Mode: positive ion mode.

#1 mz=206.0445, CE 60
77.039,4 95.049,7 104.049,8(C7H6N+) 105.034,5(C7H5O+) 105.045,7 117.021,16 118.029,8(C7H4NO+ (loss of C3H4O3)) 132.959,6 133.029,3 144.008,14 145.016,11 146.024,4 146.035,4 160.040,29(C9H6NO2+ (loss of CH2O2)) 163.027,4 177.957,3 188.034,100(C10H6NO3+ (loss of H2O)) 206.045,17(C10H8NO4+ (precursor))
Assignment: Ion C10H8NO4+, likely [M+H]+ of C10H7NO4; structure open. Retention time: 0.1 min.

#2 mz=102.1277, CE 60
57.070,1 58.065,12(C3H8N+ (loss of C3H8)) 72.081,4(C4H10N+ (loss of C2H6)) 74.096,20(C4H12N+ (loss of C2H4)) 85.028,1 102.128,100(C6H16N+ (precursor))
Assignment: The ion is C6H16N+. Class: Organonitrogen compounds. Retention time: 0.5 min.

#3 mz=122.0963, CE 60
53.039,1(C4H5+ (loss of C4H7N)) 62.929,4 65.039,1(C5H5+ (loss of C3H7N)) 79.054,7(C6H7+ (loss of C2H5N)) 81.070,2(C6H9+ (loss of C2H3N)) 95.049,1 105.045,1 106.065,2(C7H8N+ (loss of CH4)) 107.073,3(C7H9N+•) 122.097,100(C8H12N+ (precursor))
Assignment: The ion is C8H12N+. Class: Pyridines and derivatives. Retention time: 0.5 min.

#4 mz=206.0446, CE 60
51.940,5 90.034,4(C6H4N+) 95.049,6 104.050,7(C7H6N+) 105.045,6 117.021,15 118.029,8(C7H4NO+ (loss of C3H4O3)) 132.959,8 144.008,14 145.016,8 146.035,4 160.039,27(C9H6NO2+ (loss of CH2O2)) 163.027,4 163.977,4 177.957,4 188.034,100(C10H6NO3+ (loss of H2O)) 192.029,5(C9H6NO4+ (loss of CH2)) 206.045,20(C10H8NO4+ (precursor))
Assignment: Ion C10H8NO4+, likely [M+H]+ of C10H7NO4; structure open. Retention time: 0.6 min.

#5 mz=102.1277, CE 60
56.050,1 57.070,1(C4H9+ (loss of C2H7N)) 58.065,15(C3H8N+ (loss of C3H8)) 60.045,1 72.081,4(C4H10N+ (loss of C2H6)) 74.060,1 74.096,20(C4H12N+ (loss of C2H4)) 84.045,1 85.028,3 102.128,100(C6H16N+ (precursor))
Assignment: Ion C6H16N+, likely [M+H]+ of C6H15N; structure open. Class: Organonitrogen compounds. Retention time: 1.4 min.
Possible structures for C6H15N [M+H]+ (probability): Triethylamine, CCN(CC)CC, p=56% | not listed, p=44%

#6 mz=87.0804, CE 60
53.002,6 57.070,5(C4H9+ (loss of CH2O)) 59.049,6(C3H7O+ (loss of C2H4)) 69.033,11 69.070,100(C5H9+ (loss of H2O)) 87.081,36(C5H11O+ (precursor))
Assignment: Ion C5H11O+, likely [M+H]+ of C5H10O; structure open. Retention time: 3.4 min.
Possible structures for C5H10O [M+H]+ (probability): Cyclopentanol, OC1CCCC1, p=25% | 2-Methyltetrahydrofuran, CC1CCCO1, p=5% | Isoprenol, C=C(C)CCO, p=4% | Tetrahydropyran, C1CCOCC1, p=3% | not listed, p=63%

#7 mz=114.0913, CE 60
55.018,1(C3H3O+ (loss of C3H9N)) 55.054,1(C4H7+ (loss of C2H5NO)) 67.054,1(C5H7+ (loss of CH5NO)) 68.049,4(C4H6N+ (loss of C2H6O)) 69.070,10(C5H9+ (loss of CH3NO)) 70.065,1(C4H8N+ (loss of C2H4O)) 72.081,1(C4H10N+ (loss of C2H2O)) 72.937,5 79.054,10(C6H7+ (loss of H2O + NH3)) 82.029,2 86.060,2(C4H8NO+ (loss of C2H4)) 86.096,1(C5H12N+ (loss of CO)) 90.948,3 96.081,8(C6H10N+ (loss of H2O)) 97.065,2(C6H9O+ (loss of NH3)) 114.091,100(C6H12NO+ (precursor))
Assignment: The ion is C6H12NO+. Retention time: 3.7 min.

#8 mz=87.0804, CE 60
57.070,5(C4H9+ (loss of CH2O)) 59.049,6(C3H7O+ (loss of C2H4)) 67.054,4 69.033,9 69.070,100(C5H9+ (loss of H2O)) 87.081,31(C5H11O+ (precursor))
Assignment: Ion C5H11O+, likely [M+H]+ of C5H10O; structure open. Retention time: 4.0 min.
Possible structures for C5H10O [M+H]+ (probability): Cyclopentanol, OC1CCCC1, p=25% | 2-Methyltetrahydrofuran, CC1CCCO1, p=5% | Isoprenol, C=C(C)CCO, p=4% | Tetrahydropyran, C1CCOCC1, p=3% | not listed, p=63%

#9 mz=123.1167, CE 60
55.054,3 57.070,5(C4H9+ (loss of C5H6)) 67.054,17(C5H7+ (loss of C4H8)) 69.070,3 72.937,6 79.054,22(C6H7+ (loss of C3H8)) 80.050,14 81.070,100(C6H9+ (loss of C3H6)) 90.948,6 95.049,8 95.086,17(C7H11+ (loss of C2H4)) 96.044,6 123.117,42(C9H15+ (precursor))
Assignment: The ion is C9H15+. Retention time: 4.5 min.

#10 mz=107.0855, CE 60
56.965,5 65.039,20(C5H5+ (loss of C3H6)) 79.054,14(C6H7+ (loss of C2H4)) 91.054,100(C7H7+ (loss of CH4)) 93.037,5 95.049,3 105.070,28 107.086,49(C8H11+ (precursor))
Assignment: The ion is C8H11+. Retention time: 4.5 min.

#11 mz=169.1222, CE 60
56.942,11 60.938,9 67.054,18(C5H7+) 79.054,21(C6H7+ (loss of C4H10O2)) 81.070,55(C6H9+ (loss of C4H8O2)) 91.054,54(C7H7+ (loss of C3H10O2)) 93.070,46(C7H9+ (loss of C3H8O2)) 95.049,16(C6H7O+ (loss of C4H10O)) 95.085,11(C7H11+ (loss of C3H6O2)) 104.963,10 105.045,12 105.070,20(C8H9+ (loss of C2H8O2)) 107.086,100(C8H11+ (loss of C2H6O2)) 108.959,12 109.065,19(C7H9O+ (loss of C3H8O)) 109.101,14(C8H13+ (loss of C2H4O2)) 123.117,56(C9H15+ (loss of CH2O2)) 151.112,10(C10H15O+ (loss of H2O))
Assignment: Ion C10H17O2+, likely [M+H]+ of C10H16O2; structure open. Retention time: 4.6 min.

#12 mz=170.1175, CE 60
55.054,100(C4H7+) 57.070,31 67.054,39(C5H7+) 69.070,19(C5H9+) 79.054,73(C6H7+ (loss of C3H9NO2)) 81.070,34(C6H9+ (loss of C3H7NO2)) 83.086,80(C6H11+ (loss of C3H5NO2)) 86.060,21(C4H8NO+ (loss of C5H8O)) 93.057,40 93.070,24(C7H9+ (loss of C2H7NO2)) 97.101,71(C7H13+ (loss of C2H3NO2)) 107.086,64(C8H11+ (loss of CH5NO2)) 107.960,38 124.112,32(C8H14N+ (loss of CH2O2)) 125.096,72(C8H13O+ (loss of CH3NO)) 135.080,26(C9H11O+ (loss of H2O + NH3)) 142.123,29 170.118,55(C9H16NO2+ (precursor))
Assignment: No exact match. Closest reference: Azelaic acid, O=C(O)CCCCCCCC(=O)O ([M+H-H2O]+ 171.1016), shifted by -0.9840 (+HN -O). That gives C9H16NO2+. The scaffold is a hypothesis. Retention time: 5.0 min.

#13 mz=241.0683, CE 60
57.034,8(C3H5O+) 83.010,7(C2H4NaO2+) 159.065,62(C7H11O4+ (loss of C2H3NaO2)) 175.209,8 181.047,100(C7H10NaO4+ (loss of C2H4O2)) 241.070,47(C9H14NaO6+ (precursor))
Assignment: triacetin, CC(=O)OCC(COC(C)=O)OC(C)=O; C9H14O6, [M+Na]+. No standard was run. Retention time: 5.1 min.
Possible structures for C9H14O6 [M+Na]+ (probability): triacetin, CC(=O)OCC(COC(C)=O)OC(C)=O, p=90% | not listed, p=10%

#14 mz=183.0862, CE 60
55.054,11(C4H7+) 56.942,28 57.034,18(C3H5O+) 61.028,15(C2H5O2+) 64.927,13 69.034,100(C4H5O+) 72.937,19 81.034,9(C5H5O+) 83.049,35(C5H7O+) 85.029,26(C4H5O2+ (loss of C2H10O4)) 90.948,22 99.044,12(C5H7O2+ (loss of CH8O4)) 104.963,23 111.044,22(C6H7O2+ (loss of H8O4)) 113.964,13 122.974,15 123.964,15 129.055,17(C6H9O3+ (loss of 3 H2O))
Assignment: Level 3: C6H14O6 | [M+H]+ | Mannitol or isomer | OCC(O)C(O)C(O)C(O)CO. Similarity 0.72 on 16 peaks. Retention time: 5.2 min.

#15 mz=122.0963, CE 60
53.039,1(C4H5+ (loss of C4H7N)) 57.935,5 62.929,6 79.054,7(C6H7+ (loss of C2H5N)) 81.070,2(C6H9+ (loss of C2H3N)) 91.054,1(C7H7+ (loss of CH5N)) 93.058,1(C6H7N+•) 94.065,2(C6H8N+ (loss of C2H4)) 95.049,1 105.034,1 105.045,1 106.065,2(C7H8N+ (loss of CH4)) 107.073,3(C7H9N+•) 107.132,1 107.971,2 120.081,1 122.097,100(C8H12N+ (precursor))
Assignment: The ion is C8H12N+. Retention time: 5.3 min.

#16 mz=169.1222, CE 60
60.938,14 67.054,17(C5H7+) 79.054,19(C6H7+ (loss of C4H10O2)) 81.070,53(C6H9+ (loss of C4H8O2)) 91.054,49(C7H7+ (loss of C3H10O2)) 93.070,43(C7H9+ (loss of C3H8O2)) 95.049,16(C6H7O+ (loss of C4H10O)) 95.086,10(C7H11+ (loss of C3H6O2)) 104.963,10 105.045,9 105.070,22(C8H9+ (loss of C2H8O2)) 106.944,10 107.086,100(C8H11+ (loss of C2H6O2)) 108.959,16 109.065,15(C7H9O+ (loss of C3H8O)) 109.101,16(C8H13+ (loss of C2H4O2)) 123.117,58(C9H15+ (loss of CH2O2)) 151.112,11(C10H15O+ (loss of H2O))
Assignment: Ion C10H17O2+, likely [M+H]+ of C10H16O2; structure open. Retention time: 5.9 min.

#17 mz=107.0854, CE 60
65.039,18(C5H5+ (loss of C3H6)) 79.054,11(C6H7+ (loss of C2H4)) 91.054,100(C7H7+ (loss of CH4)) 92.062,3 105.070,28 107.086,49(C8H11+ (precursor))
Assignment: The ion is C8H11+. Retention time: 6.0 min.

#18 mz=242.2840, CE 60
57.070,7 58.065,24(C3H8N+) 72.081,2(C4H10N+) 100.112,48(C6H14N+) 128.144,2(C8H18N+) 130.159,6(C8H20N+) 142.159,53(C9H20N+) 184.206,7(C12H26N+ (loss of C4H10)) 186.222,13(C12H28N+ (loss of C4H8)) 242.284,100(C16H36N+ (precursor))
Assignment: C16H36N, seen as [M]+. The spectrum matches Tetrabutylammonium, CCCC[N+](CCCC)(CCCC)CCCC (MSI level 2). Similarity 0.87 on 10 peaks. Retention time: 6.0 min.

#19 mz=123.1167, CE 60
55.054,3 57.070,5(C4H9+ (loss of C5H6)) 67.054,13(C5H7+ (loss of C4H8)) 79.054,21(C6H7+ (loss of C3H8)) 80.050,10 81.070,100(C6H9+ (loss of C3H6)) 93.070,3 95.049,6 95.086,15(C7H11+ (loss of C2H4)) 96.044,4 123.117,41(C9H15+ (precursor))
Assignment: The ion is C9H15+. Retention time: 6.0 min.

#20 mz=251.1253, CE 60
55.054,3 56.965,4 59.049,14(C3H7O+) 67.054,3 79.054,3 81.070,4 84.960,5 91.054,5(C7H7+) 93.070,5(C7H9+) 97.007,3 107.086,4 123.081,3 153.053,5(C6H10NaO3+ (loss of C6H10O)) 191.104,100(C10H16NaO2+ (loss of C2H4O2)) 226.234,4 251.125,32(C12H20NaO4+ (precursor))
Assignment: Ion C12H20NaO4+, likely [M+Na]+ of C12H20O4; structure open. Retention time: 6.2 min.

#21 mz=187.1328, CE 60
55.054,16(C4H7+) 59.049,5(C3H7O+) 59.930,7 60.938,7 67.054,100(C5H7+) 71.049,5(C4H7O+) 79.054,6(C6H7+) 81.070,19(C6H9+) 83.086,7(C6H11+) 88.022,6 90.903,6 91.054,7(C7H7+ (loss of C3H12O3)) 95.086,9(C7H11+ (loss of C3H8O3)) 109.101,60(C8H13+ (loss of C2H6O3)) 118.968,23 119.975,22 155.107,4 173.117,13(C9H17O3+ (loss of CH2))
Assignment: Ion C10H19O3+, likely [M+H]+ of C10H18O3; structure open. Retention time: 7.3 min.
Possible structures for C10H18O3 [M+H]+ (probability): Methyl 9-oxononanoate, COC(=O)CCCCCCCC=O, p=33% | not listed, p=67%

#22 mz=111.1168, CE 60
55.054,29(C4H7+ (loss of C4H8)) 57.070,4 69.070,100(C5H9+ (loss of C3H6)) 78.994,7 83.049,5 83.086,4(C6H11+ (loss of C2H4))
Assignment: The ion is C8H15+. Retention time: 8.7 min.

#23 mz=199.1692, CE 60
55.055,11(C4H7+) 57.935,6 58.943,14 69.070,100(C5H9+) 75.945,5 76.953,4 83.086,5(C6H11+) 84.960,11 93.956,4 104.948,14 106.964,21 111.117,39(C8H15+ (loss of C4H8O2)) 122.959,4 138.954,6 152.970,7
Assignment: The ion is C12H23O2+. Retention time: 8.7 min.

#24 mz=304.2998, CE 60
58.065,23(C3H8N+) 65.039,6(C5H5+) 91.054,100(C7H7+) 212.237,12(C14H30N+ (loss of C7H8)) 304.300,34(C21H38N+ (precursor))
Assignment: [M]+ of C21H38N: Benzododecinium, CCCCCCCCCCCC[N+](C)(C)Cc1ccccc1, or an isomer much like it. Retention time: 9.1 min.
Possible structures for C21H38N [M]+ (probability): Benzododecinium, CCCCCCCCCCCC[N+](C)(C)Cc1ccccc1, p=97% | not listed, p=3%

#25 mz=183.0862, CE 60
56.942,25 57.034,14(C3H5O+) 61.029,19(C2H5O2+) 69.034,100(C4H5O+) 72.937,17 81.034,10(C5H5O+) 83.049,27(C5H7O+) 84.960,23 85.028,23(C4H5O2+ (loss of C2H10O4)) 86.956,29 86.964,15 90.948,13 99.044,11(C5H7O2+ (loss of CH8O4)) 104.963,22 111.044,17(C6H7O2+ (loss of H8O4)) 113.964,11 122.974,11 129.055,12(C6H9O3+ (loss of 3 H2O))
Assignment: [M+H]+ of C6H14O6. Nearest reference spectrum Mannitol, OCC(O)C(O)C(O)C(O)CO; the fit is partial, so an isomer is as likely. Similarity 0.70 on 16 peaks. Retention time: 9.2 min.

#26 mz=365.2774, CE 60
57.070,19(C4H9+) 58.065,6(C3H8N+) 67.054,4 71.086,8(C5H11+) 81.070,5(C6H9+) 85.101,4(C6H13+) 95.086,8(C7H11+) 126.053,72(C4H9NNaO2+) 240.233,38(C15H30NO+) 262.215,62(C15H29NNaO+) 307.273,100(C17H36N2NaO+ (loss of C2H2O2)) 365.277,46(C19H38N2NaO3+ (precursor))
Assignment: [M+Na]+ of C19H38N2O3: Lauramidopropyl betaine, CCCCCCCCCCCC(=O)NCCC[N+](C)(C)CC(=O)[O-], or an isomer much like it. Class: Carboxylic acids and derivatives. Retention time: 9.2 min.
Possible structures for C19H38N2O3 [M+Na]+ (probability): Lauramidopropyl betaine, CCCCCCCCCCCC(=O)NCCC[N+](C)(C)CC(=O)[O-], p=92% | not listed, p=8%

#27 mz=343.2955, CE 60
57.070,21(C4H9+) 58.065,3(C3H8N+) 67.054,4(C5H7+) 71.086,9(C5H11+) 81.070,4(C6H9+) 85.101,6(C6H13+) 95.086,9(C7H11+) 109.101,4(C8H13+) 240.233,100(C15H30NO+)
Assignment: C19H38N2O3, seen as [M+H]+. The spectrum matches Lauramidopropyl betaine, CCCCCCCCCCCC(=O)NCCC[N+](C)(C)CC(=O)[O-] (MSI level 2). Chain, branch and double-bond positions are not determined. Retention time: 9.2 min.

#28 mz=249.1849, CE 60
90.046,4 91.054,6(C7H7+) 103.054,4(C8H7+) 115.054,3 117.070,12(C9H9+) 118.041,5 118.078,15(C9H10+•) 133.065,44(C9H9O+) 161.096,100(C11H13O+ (loss of C5H12O)) 176.120,4
Assignment: The ion is C16H25O2+. Retention time: 9.4 min.

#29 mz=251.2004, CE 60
67.054,27(C5H7+) 69.070,21(C5H9+) 79.054,18(C6H7+) 81.070,40(C6H9+) 91.054,11(C7H7+) 93.070,31(C7H9+) 95.086,53(C7H11+) 105.070,9(C8H9+) 107.086,32(C8H11+) 109.101,44(C8H13+) 119.086,11(C9H11+) 121.101,28(C9H13+) 123.117,9(C9H15+) 135.117,22(C10H15+) 137.133,10(C10H17+) 191.180,100(C14H23+ (loss of C2H4O2)) 233.190,16(C16H25O+ (loss of H2O)) 251.201,14(C16H27O2+ (precursor))
Assignment: Sclareolide, C16H26O2, [M+H]+, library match (level 2). SMILES CC1(C)CCCC2(C)C1CCC1(C)OC(=O)CC12. Retention time: 9.5 min.

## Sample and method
Mass spectrometer: Thermo Q Exactive Orbitrap
Method: positive mode, data-dependent top5 MS2
Material: cytokinin standard mix
Run type: standard
Sample: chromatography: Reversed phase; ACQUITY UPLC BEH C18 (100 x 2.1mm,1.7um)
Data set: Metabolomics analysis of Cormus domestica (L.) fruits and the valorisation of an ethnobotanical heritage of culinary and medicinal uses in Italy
